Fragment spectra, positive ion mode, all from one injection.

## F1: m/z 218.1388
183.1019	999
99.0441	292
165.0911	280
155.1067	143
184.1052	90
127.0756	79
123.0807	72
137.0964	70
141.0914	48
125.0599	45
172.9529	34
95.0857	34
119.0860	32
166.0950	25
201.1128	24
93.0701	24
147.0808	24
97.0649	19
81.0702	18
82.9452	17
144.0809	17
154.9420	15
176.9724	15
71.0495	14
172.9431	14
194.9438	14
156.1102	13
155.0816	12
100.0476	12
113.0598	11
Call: Likely formula C10H16O4 ([M+NH4]+, ion C10H20NO4+). RT 114 s.
Annotated peaks: m/z 183.1019 C10H15O3+ (loss of H2O + NH3); m/z 165.0911 C10H13O2+ (loss of 2 H2O + NH3); m/z 155.1067 C9H15O2+ (loss of CH5NO2); m/z 141.0914 C8H13O2+ (loss of C2H7NO2); m/z 137.0964 C9H13O+ (loss of CH7NO3); m/z 127.0756 C7H11O2+ (loss of C3H9NO2); m/z 125.0599 C7H9O2+ (loss of C3H11NO2); m/z 123.0807 C8H11O+ (loss of C2H9NO3); m/z 99.0441 C5H7O2+
Possible structures for C10H16O4 [M+NH4]+ (probability): 6,9-dioxo-decanoic acid, CC(=O)CCC(=O)CCCCC(=O)O 18%; something else 82%

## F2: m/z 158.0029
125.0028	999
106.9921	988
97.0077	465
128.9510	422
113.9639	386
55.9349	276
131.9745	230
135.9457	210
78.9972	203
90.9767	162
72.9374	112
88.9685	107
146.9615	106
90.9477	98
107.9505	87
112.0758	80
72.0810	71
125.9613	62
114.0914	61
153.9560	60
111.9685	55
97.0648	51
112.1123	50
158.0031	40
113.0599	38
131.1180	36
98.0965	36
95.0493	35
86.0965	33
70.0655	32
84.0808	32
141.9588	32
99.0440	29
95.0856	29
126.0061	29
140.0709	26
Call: No confident match or formula. RT 184 s.

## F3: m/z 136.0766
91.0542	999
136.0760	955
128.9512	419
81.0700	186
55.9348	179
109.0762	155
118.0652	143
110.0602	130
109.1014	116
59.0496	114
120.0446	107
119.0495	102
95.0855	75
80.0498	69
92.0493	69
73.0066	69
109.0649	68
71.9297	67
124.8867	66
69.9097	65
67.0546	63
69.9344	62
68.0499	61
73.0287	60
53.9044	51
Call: Composition C8H10NO+; not identified further. RT 131 s.
Annotated peaks: m/z 136.0760 precursor; m/z 120.0446 C7H6NO+ (loss of CH4); m/z 119.0495 C8H7O+ (loss of NH3); m/z 118.0652 C8H8N+ (loss of H2O); m/z 110.0602 C6H8NO+ (loss of C2H2); m/z 109.0649 C7H9O+ (loss of HCN); m/z 92.0493 C6H6N+ (loss of C2H4O); m/z 91.0542 C7H7+ (loss of CH3NO); m/z 81.0700 C6H9+ (loss of C2HNO); m/z 80.0498 C5H6N+ (loss of C3H4O); m/z 68.0499 C4H6N+ (loss of C4H4O); m/z 67.0546 C5H7+ (loss of C3H3NO); m/z 59.0496 C3H7O+ (loss of C5H3N)

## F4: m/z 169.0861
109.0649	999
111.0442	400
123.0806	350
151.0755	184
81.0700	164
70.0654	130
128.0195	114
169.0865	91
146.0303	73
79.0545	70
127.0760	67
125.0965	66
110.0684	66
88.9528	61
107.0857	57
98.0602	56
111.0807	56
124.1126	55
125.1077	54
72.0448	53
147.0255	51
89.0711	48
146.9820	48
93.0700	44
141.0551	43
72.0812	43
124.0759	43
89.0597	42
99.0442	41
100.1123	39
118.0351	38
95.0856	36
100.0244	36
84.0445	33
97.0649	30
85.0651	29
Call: Precursor ion composition C9H13O3+; no structure assigned. RT 108 s.
Annotated peaks: m/z 169.0865 precursor; m/z 151.0755 C9H11O2+ (loss of H2O); m/z 141.0551 C7H9O3+ (loss of C2H4); m/z 127.0760 C7H11O2+ (loss of C2H2O); m/z 125.0965 C8H13O+ (loss of CO2); m/z 123.0806 C8H11O+ (loss of CH2O2); m/z 111.0807 C7H11O+ (loss of C2H2O2); m/z 111.0442 C6H7O2+ (loss of C3H6O); m/z 109.0649 C7H9O+ (loss of C2H4O2); m/z 107.0857 C8H11+ (loss of CH2O3); m/z 99.0442 C5H7O2+ (loss of C4H6O); m/z 93.0700 C7H9+ (loss of C2H4O3); m/z 89.0597 C4H9O2+ (loss of C5H4O); m/z 81.0700 C6H9+ (loss of C3H4O3); m/z 79.0545 C6H7+ (loss of C3H6O3)

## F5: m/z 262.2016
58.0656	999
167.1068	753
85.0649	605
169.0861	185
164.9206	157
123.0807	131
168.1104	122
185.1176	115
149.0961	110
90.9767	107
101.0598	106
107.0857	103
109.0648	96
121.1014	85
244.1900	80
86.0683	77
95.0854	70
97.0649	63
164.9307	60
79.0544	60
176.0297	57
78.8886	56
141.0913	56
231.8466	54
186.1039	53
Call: Composition C13H28NO4+; not identified further. RT 151 s.
Annotated peaks: m/z 244.1900 C13H26NO3+ (loss of H2O); m/z 185.1176 C10H17O3+ (loss of C3H11NO); m/z 167.1068 C10H15O2+ (loss of C3H13NO2); m/z 149.0961 C10H13O+; m/z 141.0913 C8H13O2+; m/z 123.0807 C8H11O+; m/z 121.1014 C9H13+; m/z 109.0648 C7H9O+; m/z 107.0857 C8H11+; m/z 101.0598 C5H9O2+; m/z 97.0649 C6H9O+; m/z 95.0854 C7H11+; m/z 85.0649 C5H9O+; m/z 79.0544 C6H7+

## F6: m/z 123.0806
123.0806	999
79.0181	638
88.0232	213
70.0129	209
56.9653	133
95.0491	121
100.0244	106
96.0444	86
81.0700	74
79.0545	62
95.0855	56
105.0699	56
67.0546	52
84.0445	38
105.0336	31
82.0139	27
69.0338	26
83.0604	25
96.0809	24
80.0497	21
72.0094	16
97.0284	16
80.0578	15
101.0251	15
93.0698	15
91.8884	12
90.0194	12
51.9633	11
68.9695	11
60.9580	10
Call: Likely formula C8H10O ([M+H]+, ion C8H11O+). RT 151 s.
Annotated peaks: m/z 123.0806 precursor; m/z 105.0699 C8H9+ (loss of H2O); m/z 95.0855 C7H11+ (loss of CO); m/z 95.0491 C6H7O+ (loss of C2H4); m/z 81.0700 C6H9+ (loss of C2H2O); m/z 79.0545 C6H7+ (loss of C2H4O); m/z 79.0181 C5H3O+ (loss of C3H8); m/z 69.0338 C4H5O+ (loss of C4H6); m/z 67.0546 C5H7+ (loss of C3H4O)

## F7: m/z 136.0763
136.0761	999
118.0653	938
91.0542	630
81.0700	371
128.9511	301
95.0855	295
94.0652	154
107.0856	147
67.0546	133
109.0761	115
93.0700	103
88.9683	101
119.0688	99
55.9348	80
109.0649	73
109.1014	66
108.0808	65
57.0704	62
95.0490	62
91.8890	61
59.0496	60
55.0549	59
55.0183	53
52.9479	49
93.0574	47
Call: Composition C8H10NO+; not identified further. RT 178 s.
Annotated peaks: m/z 136.0761 precursor; m/z 118.0653 C8H8N+ (loss of H2O); m/z 109.0649 C7H9O+ (loss of HCN); m/z 108.0808 C7H10N+ (loss of CO); m/z 95.0490 C6H7O+ (loss of C2H3N); m/z 94.0652 C6H8N+ (loss of C2H2O); m/z 93.0700 C7H9+ (loss of HNCO); m/z 91.0542 C7H7+ (loss of CH3NO); m/z 81.0700 C6H9+ (loss of C2HNO); m/z 67.0546 C5H7+ (loss of C3H3NO); m/z 59.0496 C3H7O+ (loss of C5H3N); m/z 55.0549 C4H7+ (loss of C4H3NO); m/z 55.0183 C3H3O+ (loss of C5H7N)

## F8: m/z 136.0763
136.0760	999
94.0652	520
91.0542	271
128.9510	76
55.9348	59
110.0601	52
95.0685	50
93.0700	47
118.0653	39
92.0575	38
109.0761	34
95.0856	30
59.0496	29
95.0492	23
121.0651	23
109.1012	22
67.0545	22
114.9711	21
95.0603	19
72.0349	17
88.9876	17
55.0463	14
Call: Composition C8H10NO+; not identified further. RT 108 s.
Annotated peaks: m/z 136.0760 precursor; m/z 118.0653 C8H8N+ (loss of H2O); m/z 110.0601 C6H8NO+ (loss of C2H2); m/z 95.0492 C6H7O+ (loss of C2H3N); m/z 94.0652 C6H8N+ (loss of C2H2O); m/z 93.0700 C7H9+ (loss of HNCO); m/z 91.0542 C7H7+ (loss of CH3NO); m/z 67.0545 C5H7+ (loss of C3H3NO); m/z 59.0496 C3H7O+ (loss of C5H3N)

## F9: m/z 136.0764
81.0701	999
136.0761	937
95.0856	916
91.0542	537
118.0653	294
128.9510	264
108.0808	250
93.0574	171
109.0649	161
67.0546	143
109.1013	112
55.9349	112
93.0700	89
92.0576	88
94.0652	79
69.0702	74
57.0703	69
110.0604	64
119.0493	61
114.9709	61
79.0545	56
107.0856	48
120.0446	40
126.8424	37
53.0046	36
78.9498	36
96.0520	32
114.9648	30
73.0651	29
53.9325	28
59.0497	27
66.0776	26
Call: Composition C8H10NO+; not identified further. RT 159 s.
Annotated peaks: m/z 136.0761 precursor; m/z 120.0446 C7H6NO+ (loss of CH4); m/z 119.0493 C8H7O+ (loss of NH3); m/z 118.0653 C8H8N+ (loss of H2O); m/z 110.0604 C6H8NO+ (loss of C2H2); m/z 109.0649 C7H9O+ (loss of HCN); m/z 108.0808 C7H10N+ (loss of CO); m/z 94.0652 C6H8N+ (loss of C2H2O); m/z 93.0700 C7H9+ (loss of HNCO); m/z 91.0542 C7H7+ (loss of CH3NO); m/z 81.0701 C6H9+ (loss of C2HNO); m/z 79.0545 C6H7+ (loss of C2H3NO); m/z 69.0702 C5H9+ (loss of C3HNO); m/z 67.0546 C5H7+ (loss of C3H3NO)

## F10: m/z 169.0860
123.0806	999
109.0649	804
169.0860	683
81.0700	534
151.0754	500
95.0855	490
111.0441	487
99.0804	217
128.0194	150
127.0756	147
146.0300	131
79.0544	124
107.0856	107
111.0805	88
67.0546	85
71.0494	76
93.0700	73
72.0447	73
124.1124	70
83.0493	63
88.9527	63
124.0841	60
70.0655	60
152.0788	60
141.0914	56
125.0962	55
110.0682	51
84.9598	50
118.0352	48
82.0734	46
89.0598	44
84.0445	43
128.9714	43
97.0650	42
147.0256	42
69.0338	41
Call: Composition C9H13O3+; not identified further. RT 129 s.
Annotated peaks: m/z 169.0860 precursor; m/z 151.0754 C9H11O2+ (loss of H2O); m/z 141.0914 C8H13O2+ (loss of CO); m/z 127.0756 C7H11O2+ (loss of C2H2O); m/z 125.0962 C8H13O+ (loss of CO2); m/z 123.0806 C8H11O+ (loss of CH2O2); m/z 111.0805 C7H11O+ (loss of C2H2O2); m/z 111.0441 C6H7O2+ (loss of C3H6O); m/z 109.0649 C7H9O+ (loss of C2H4O2); m/z 107.0856 C8H11+ (loss of CH2O3); m/z 99.0804 C6H11O+ (loss of C3H2O2); m/z 97.0650 C6H9O+ (loss of C3H4O2); m/z 95.0855 C7H11+ (loss of C2H2O3); m/z 93.0700 C7H9+ (loss of C2H4O3); m/z 89.0598 C4H9O2+ (loss of C5H4O); m/z 83.0493 C5H7O+ (loss of C4H6O2); m/z 81.0700 C6H9+ (loss of C3H4O3); m/z 79.0544 C6H7+ (loss of C3H6O3); m/z 71.0494 C4H7O+ (loss of C5H6O2); m/z 69.0338 C4H5O+; m/z 67.0546 C5H7+
Possible structures for C9H12O3 [M+H]+ (probability): 3-methyl-2-(3-oxobutyl)-2H-furan-5-one, CC(=O)CCC1OC(=O)C=C1C 16%; Epoxyoxophorone, CC1(C)CC(=O)C2OC2(C)C1=O 4%; 2-(3-oxobutyl)cyclopentane-1,3-dione, CC(=O)CCC1C(=O)CCC1=O 3%; CC(=O)CCC1=C(C)COC1=O (in silico) 3%; something else 74%

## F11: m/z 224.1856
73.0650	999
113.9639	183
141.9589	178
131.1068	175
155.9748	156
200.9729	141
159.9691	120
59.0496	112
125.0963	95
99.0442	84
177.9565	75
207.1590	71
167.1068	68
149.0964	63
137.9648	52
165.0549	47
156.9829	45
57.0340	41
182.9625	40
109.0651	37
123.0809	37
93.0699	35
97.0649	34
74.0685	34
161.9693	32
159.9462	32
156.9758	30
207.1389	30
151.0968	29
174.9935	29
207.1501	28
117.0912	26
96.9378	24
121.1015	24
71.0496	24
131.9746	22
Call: Likely formula C10H22O4 ([M+NH4]+, ion C10H26NO4+). Class: Organooxygen compounds. RT 165 s.
Annotated peaks: m/z 207.1590 C10H23O4+ (loss of NH3); m/z 131.1068 C7H15O2+ (loss of C3H11NO2); m/z 125.0963 C8H13O+ (loss of C2H13NO3); m/z 99.0442 C5H7O2+; m/z 73.0650 C4H9O+; m/z 59.0496 C3H7O+; m/z 57.0340 C3H5O+
Possible structures for C10H22O4 [M+NH4]+ (probability): COCC(C)OCC(C)OCC(C)O 23%; 1-[2-(2-methoxypropoxy)propoxy]propan-2-ol, COC(C)COC(C)COCC(C)O 4%; something else 73%

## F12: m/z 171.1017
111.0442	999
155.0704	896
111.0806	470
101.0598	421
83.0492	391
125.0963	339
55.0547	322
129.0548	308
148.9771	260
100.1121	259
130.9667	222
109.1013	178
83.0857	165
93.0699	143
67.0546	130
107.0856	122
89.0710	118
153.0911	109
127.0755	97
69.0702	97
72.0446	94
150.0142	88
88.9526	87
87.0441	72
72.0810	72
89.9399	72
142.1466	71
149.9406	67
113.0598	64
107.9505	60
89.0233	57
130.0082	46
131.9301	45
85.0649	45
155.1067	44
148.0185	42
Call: Composition C9H15O3+; not identified further. RT 161 s.
Annotated peaks: m/z 155.0704 C8H11O3+ (loss of CH4); m/z 153.0911 C9H13O2+ (loss of H2O); m/z 129.0548 C6H9O3+ (loss of C3H6); m/z 127.0755 C7H11O2+ (loss of C2H4O); m/z 125.0963 C8H13O+ (loss of CH2O2); m/z 113.0598 C6H9O2+ (loss of C3H6O); m/z 111.0806 C7H11O+ (loss of C2H4O2); m/z 111.0442 C6H7O2+ (loss of C3H8O); m/z 109.1013 C8H13+ (loss of CH2O3); m/z 107.0856 C8H11+ (loss of CH2O2 + H2O); m/z 101.0598 C5H9O2+ (loss of C4H6O); m/z 93.0699 C7H9+ (loss of C2H6O3); m/z 89.0233 C3H5O3+ (loss of C6H10); m/z 87.0441 C4H7O2+ (loss of C5H8O); m/z 85.0649 C5H9O+ (loss of C4H6O2); m/z 83.0857 C6H11+ (loss of C3H4O3); m/z 83.0492 C5H7O+ (loss of C4H8O2); m/z 69.0702 C5H9+; m/z 67.0546 C5H7+; m/z 55.0547 C4H7+

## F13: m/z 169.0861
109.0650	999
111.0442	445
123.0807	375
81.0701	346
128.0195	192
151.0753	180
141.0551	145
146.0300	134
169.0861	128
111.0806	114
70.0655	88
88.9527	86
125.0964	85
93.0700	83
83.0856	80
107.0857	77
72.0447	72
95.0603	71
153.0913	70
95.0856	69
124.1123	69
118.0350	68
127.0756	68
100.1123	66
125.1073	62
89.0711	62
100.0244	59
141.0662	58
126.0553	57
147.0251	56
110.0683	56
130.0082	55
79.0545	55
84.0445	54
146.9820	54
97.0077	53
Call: Likely formula C9H12O3 ([M+H]+, ion C9H13O3+). RT 119 s.
Annotated peaks: m/z 169.0861 precursor; m/z 151.0753 C9H11O2+ (loss of H2O); m/z 141.0551 C7H9O3+ (loss of C2H4); m/z 127.0756 C7H11O2+ (loss of C2H2O); m/z 125.0964 C8H13O+ (loss of CO2); m/z 123.0807 C8H11O+ (loss of CH2O2); m/z 111.0806 C7H11O+ (loss of C2H2O2); m/z 111.0442 C6H7O2+ (loss of C3H6O); m/z 109.0650 C7H9O+ (loss of C2H4O2); m/z 107.0857 C8H11+ (loss of CH2O3); m/z 95.0856 C7H11+ (loss of C2H2O3); m/z 93.0700 C7H9+ (loss of C2H4O3); m/z 83.0856 C6H11+ (loss of C3H2O3); m/z 81.0701 C6H9+ (loss of C3H4O3); m/z 79.0545 C6H7+ (loss of C3H6O3)
Possible structures for C9H12O3 [M+H]+ (probability): 3-methyl-2-(3-oxobutyl)-2H-furan-5-one, CC(=O)CCC1OC(=O)C=C1C 13%; 3,5-dimethyl-5-(2-oxopropyl)furan-2-one, CC(=O)CC1(C)C=C(C)C(=O)O1 5%; CC(=O)CCC1=C(C)COC1=O (in silico) 4%; something else 78%

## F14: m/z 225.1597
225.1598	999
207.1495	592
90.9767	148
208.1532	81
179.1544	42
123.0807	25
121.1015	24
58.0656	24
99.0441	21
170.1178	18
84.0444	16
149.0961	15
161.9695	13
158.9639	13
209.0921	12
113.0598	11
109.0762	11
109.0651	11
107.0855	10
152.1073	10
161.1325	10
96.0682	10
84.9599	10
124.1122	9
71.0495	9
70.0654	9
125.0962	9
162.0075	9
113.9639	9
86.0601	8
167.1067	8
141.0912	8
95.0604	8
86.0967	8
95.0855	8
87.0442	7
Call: Composition C12H21N2O2+; not identified further. RT 143 s.
Annotated peaks: m/z 225.1598 precursor; m/z 207.1495 C12H19N2O+ (loss of H2O); m/z 179.1544 C11H19N2+ (loss of CH2O2); m/z 123.0807 C8H11O+; m/z 121.1015 C9H13+; m/z 58.0656 C3H8N+

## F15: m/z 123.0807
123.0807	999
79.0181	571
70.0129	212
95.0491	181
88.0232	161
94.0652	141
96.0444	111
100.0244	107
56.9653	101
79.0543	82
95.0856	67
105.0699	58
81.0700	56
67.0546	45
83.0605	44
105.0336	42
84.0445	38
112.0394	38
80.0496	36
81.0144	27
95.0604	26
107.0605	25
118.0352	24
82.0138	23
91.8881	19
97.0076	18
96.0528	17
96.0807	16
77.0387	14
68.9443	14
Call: Likely formula C8H10O ([M+H]+, ion C8H11O+). RT 140 s.
Annotated peaks: m/z 123.0807 precursor; m/z 105.0699 C8H9+ (loss of H2O); m/z 95.0856 C7H11+ (loss of CO); m/z 95.0491 C6H7O+ (loss of C2H4); m/z 81.0700 C6H9+ (loss of C2H2O); m/z 79.0543 C6H7+ (loss of C2H4O); m/z 79.0181 C5H3O+ (loss of C3H8); m/z 67.0546 C5H7+ (loss of C3H4O)

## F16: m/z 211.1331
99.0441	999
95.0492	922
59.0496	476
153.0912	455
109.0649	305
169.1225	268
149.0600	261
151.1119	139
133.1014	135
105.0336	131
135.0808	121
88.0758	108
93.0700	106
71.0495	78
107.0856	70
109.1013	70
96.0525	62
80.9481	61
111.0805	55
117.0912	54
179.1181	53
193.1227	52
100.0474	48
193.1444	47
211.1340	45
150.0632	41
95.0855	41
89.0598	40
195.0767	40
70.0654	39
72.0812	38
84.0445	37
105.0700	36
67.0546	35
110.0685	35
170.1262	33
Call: Composition C12H19O3+; not identified further. RT 136 s.
Annotated peaks: m/z 211.1340 precursor; m/z 193.1227 C12H17O2+ (loss of H2O); m/z 169.1225 C10H17O2+ (loss of C2H2O); m/z 153.0912 C9H13O2+ (loss of C3H6O); m/z 151.1119 C10H15O+ (loss of C2H4O2); m/z 149.0600 C9H9O2+ (loss of C3H10O); m/z 135.0808 C9H11O+ (loss of C3H8O2); m/z 133.1014 C10H13+ (loss of C2H6O3); m/z 117.0912 C6H13O2+ (loss of C6H6O); m/z 111.0805 C7H11O+; m/z 109.1013 C8H13+; m/z 109.0649 C7H9O+; m/z 107.0856 C8H11+; m/z 105.0336 C7H5O+; m/z 99.0441 C5H7O2+; m/z 95.0855 C7H11+; m/z 95.0492 C6H7O+; m/z 93.0700 C7H9+; m/z 71.0495 C4H7O+; m/z 59.0496 C3H7O+

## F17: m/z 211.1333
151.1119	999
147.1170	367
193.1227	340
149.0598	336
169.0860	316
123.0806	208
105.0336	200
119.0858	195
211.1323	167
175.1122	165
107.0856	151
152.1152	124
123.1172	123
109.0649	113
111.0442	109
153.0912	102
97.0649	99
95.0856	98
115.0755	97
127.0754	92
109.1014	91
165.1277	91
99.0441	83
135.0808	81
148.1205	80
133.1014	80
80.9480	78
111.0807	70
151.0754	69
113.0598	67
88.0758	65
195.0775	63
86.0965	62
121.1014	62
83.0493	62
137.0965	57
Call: Composition C12H19O3+; not identified further. RT 165 s.
Annotated peaks: m/z 211.1323 precursor; m/z 193.1227 C12H17O2+ (loss of H2O); m/z 175.1122 C12H15O+ (loss of 2 H2O); m/z 169.0860 C9H13O3+ (loss of C3H6); m/z 165.1277 C11H17O+ (loss of CH2O2); m/z 153.0912 C9H13O2+ (loss of C3H6O); m/z 151.1119 C10H15O+ (loss of C2H4O2); m/z 151.0754 C9H11O2+ (loss of C3H8O); m/z 149.0598 C9H9O2+ (loss of C3H10O); m/z 147.1170 C11H15+ (loss of CH2O2 + H2O); m/z 137.0965 C9H13O+ (loss of C3H6O2); m/z 135.0808 C9H11O+ (loss of C3H8O2); m/z 133.1014 C10H13+ (loss of C2H6O3); m/z 127.0754 C7H11O2+ (loss of C5H8O); m/z 123.1172 C9H15+ (loss of C3H4O3); m/z 123.0806 C8H11O+ (loss of C4H8O2); m/z 121.1014 C9H13+ (loss of C3H6O3); m/z 119.0858 C9H11+ (loss of C3H8O3); m/z 115.0755 C6H11O2+ (loss of C6H8O); m/z 113.0598 C6H9O2+ (loss of C6H10O); m/z 111.0807 C7H11O+; m/z 111.0442 C6H7O2+; m/z 109.1014 C8H13+; m/z 109.0649 C7H9O+; m/z 107.0856 C8H11+; m/z 105.0336 C7H5O+; m/z 99.0441 C5H7O2+; m/z 97.0649 C6H9O+; m/z 95.0856 C7H11+; m/z 83.0493 C5H7O+

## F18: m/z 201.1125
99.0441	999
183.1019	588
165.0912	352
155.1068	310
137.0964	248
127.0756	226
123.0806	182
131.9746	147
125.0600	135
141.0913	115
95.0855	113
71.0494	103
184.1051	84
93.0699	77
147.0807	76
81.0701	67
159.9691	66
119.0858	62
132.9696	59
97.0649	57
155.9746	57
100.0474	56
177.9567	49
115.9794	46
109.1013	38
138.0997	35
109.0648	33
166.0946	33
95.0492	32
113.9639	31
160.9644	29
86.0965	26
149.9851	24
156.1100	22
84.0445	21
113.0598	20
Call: Composition C10H17O4+; not identified further. RT 107 s.
Annotated peaks: m/z 183.1019 C10H15O3+ (loss of H2O); m/z 165.0912 C10H13O2+ (loss of 2 H2O); m/z 155.1068 C9H15O2+ (loss of CH2O2); m/z 147.0807 C10H11O+ (loss of 3 H2O); m/z 141.0913 C8H13O2+ (loss of C2H4O2); m/z 137.0964 C9H13O+ (loss of CH2O2 + H2O); m/z 127.0756 C7H11O2+ (loss of C3H6O2); m/z 125.0600 C7H9O2+ (loss of C3H8O2); m/z 123.0806 C8H11O+ (loss of C2H6O3); m/z 119.0858 C9H11+ (loss of CH6O4); m/z 99.0441 C5H7O2+; m/z 97.0649 C6H9O+; m/z 95.0855 C7H11+; m/z 93.0699 C7H9+; m/z 81.0701 C6H9+; m/z 71.0494 C4H7O+

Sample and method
Run details: blank or medium control
